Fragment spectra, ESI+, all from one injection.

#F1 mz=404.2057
#1 [387.1819, 100] = C22H27O6+ (loss of NH3)
#2 [105.0706, 31] = C8H9+
#3 [404.2083, 25] = C22H30NO6+ precursor
#4 [121.0647, 18] = C8H9O+
#5 [267.1249, 10] = C14H19O5+ (loss of C8H11NO)
#6 [147.0651, 7] = C6H11O4+
#7 [129.0540, 6]
#8 [93.0714, 5]
-> Ion C22H30NO6+, likely [M+NH4]+ of C22H26O6; structure open. Confidence 0.99. Eluted at 37 s.
Structure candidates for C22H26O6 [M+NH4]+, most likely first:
- Cc1ccc(C2OC3COC(c4ccc(C)cc4)OC3C(C(O)CO)O2)cc1, p=47%
- Cc1cccc(C2OC3COC(c4cccc(C)c4)OC3C(C(O)CO)O2)c1, p=6%
- Cc1ccccc1C1OC2COC(c3ccccc3C)OC2C(C(O)CO)O1, p=5%
- Cc1ccc(C2OCC(C3OC(c4ccc(C)cc4)OC3C(O)CO)O2)cc1, p=4%
- none of these, p=38%

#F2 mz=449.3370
#1 [449.3387, 100] = C26H45N2O4+ precursor
#2 [59.0611, 20] = C2H7N2+
#3 [59.0737, 3]
-> Ion formula C26H45N2O4+; adduct and structure open. Another ion of the same compound would help confirm this. Confidence 0.91. Eluted at 199 s.

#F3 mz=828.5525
#1 [828.5528, 100] = C46H80NNaO8P+ precursor
#2 [645.4833, 23]
#3 [769.4790, 18] = C43H71NaO8P+ (loss of C3H9N)
#4 [623.5031, 2]
#5 [810.5901, 1]
#6 [770.5746, 1]
-> Ion C46H80NNaO8P+, likely [M+Na]+ of C46H80NO8P; structure open. Confidence 0.92. Eluted at 356 s.

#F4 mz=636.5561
#1 [601.5182, 100] = C39H69O4+ (loss of H2O + NH3)
#2 [636.5566, 30] = C39H74NO5+ precursor
#3 [339.2902, 14] = C21H39O3+
#4 [337.2744, 12] = C21H37O3+
#5 [619.5298, 10] = C39H71O5+ (loss of NH3)
-> Ion C39H74NO5+, likely [M+NH4]+ of C39H70O5; structure open. Confidence 0.99. Eluted at 467 s.

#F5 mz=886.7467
#1 [886.7484, 100] = C55H100NO7+ precursor
#2 [869.7225, 27] = C55H97O7+ (loss of NH3)
#3 [589.4843, 24] = C37H65O5+
#4 [851.7148, 17] = C55H95O6+ (loss of H2O + NH3)
#5 [587.4683, 15] = C37H63O5+
#6 [575.4963, 10]
#7 [549.4874, 9] = C35H65O4+
#8 [601.5144, 8]
#9 [613.4844, 8] = C39H65O5+
#10 [599.5118, 7]
#11 [591.4926, 6]
#12 [573.4813, 6]
#13 [785.6036, 4]
#14 [804.5646, 3]
#15 [603.5393, 3] = C39H71O4+
#16 [589.5119, 3]
#17 [277.2128, 2]
#18 [595.4836, 2]
#19 [615.5036, 2] = C39H67O5+
#20 [591.5208, 2] = C34H71O7+
#21 [851.6812, 2]
#22 [603.5126, 2]
-> Ion formula C55H100NO7+; adduct and structure open. Confidence 0.98. Eluted at 545 s.

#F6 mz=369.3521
#1 [369.3526, 100] = C27H45+ precursor
#2 [147.1168, 19] = C11H15+
#3 [161.1328, 19] = C12H17+
#4 [135.1173, 11] = C10H15+
#5 [175.1483, 9] = C13H19+ (loss of C14H26)
#6 [215.1803, 7] = C16H23+ (loss of C11H22)
#7 [243.2113, 7] = C18H27+ (loss of C9H18)
#8 [149.1325, 7] = C11H17+
#9 [259.2425, 6] = C19H31+ (loss of C8H14)
#10 [133.1012, 6] = C10H13+
#11 [257.2273, 5] = C19H29+ (loss of C8H16)
#12 [119.0857, 5] = C9H11+
#13 [95.0864, 5] = C7H11+
#14 [287.2733, 5] = C21H35+ (loss of C6H10)
#15 [189.1642, 5] = C14H21+ (loss of C13H24)
#16 [203.1792, 5] = C15H23+ (loss of C12H22)
#17 [109.1020, 5] = C8H13+
#18 [233.2272, 5] = C17H29+ (loss of C10H16)
#19 [81.0709, 5] = C6H9+
#20 [121.1014, 4] = C9H13+
#21 [273.2591, 4] = C20H33+ (loss of C7H12)
#22 [229.1961, 4] = C17H25+ (loss of C10H20)
-> Ion formula C27H45+; adduct and structure open. Likely class: Steroids and steroid derivatives. Confidence 1.00. Eluted at 654 s.

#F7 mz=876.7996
#1 [876.7997, 100] = C55H106NO6+ precursor
#2 [577.5172, 43]
#3 [603.5320, 29]
#4 [576.5220, 4] = C33H70NO6+
#5 [602.5223, 3]
#6 [184.0797, 2]
#7 [579.5336, 2] = C37H71O4+
#8 [816.6788, 2]
-> Level 3: TG 52:2 | C55H102O6 | [M+NH4]+. Eluted at 948 s.

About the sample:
Run type: pooled QC
Method: QTOF positive mode
Project: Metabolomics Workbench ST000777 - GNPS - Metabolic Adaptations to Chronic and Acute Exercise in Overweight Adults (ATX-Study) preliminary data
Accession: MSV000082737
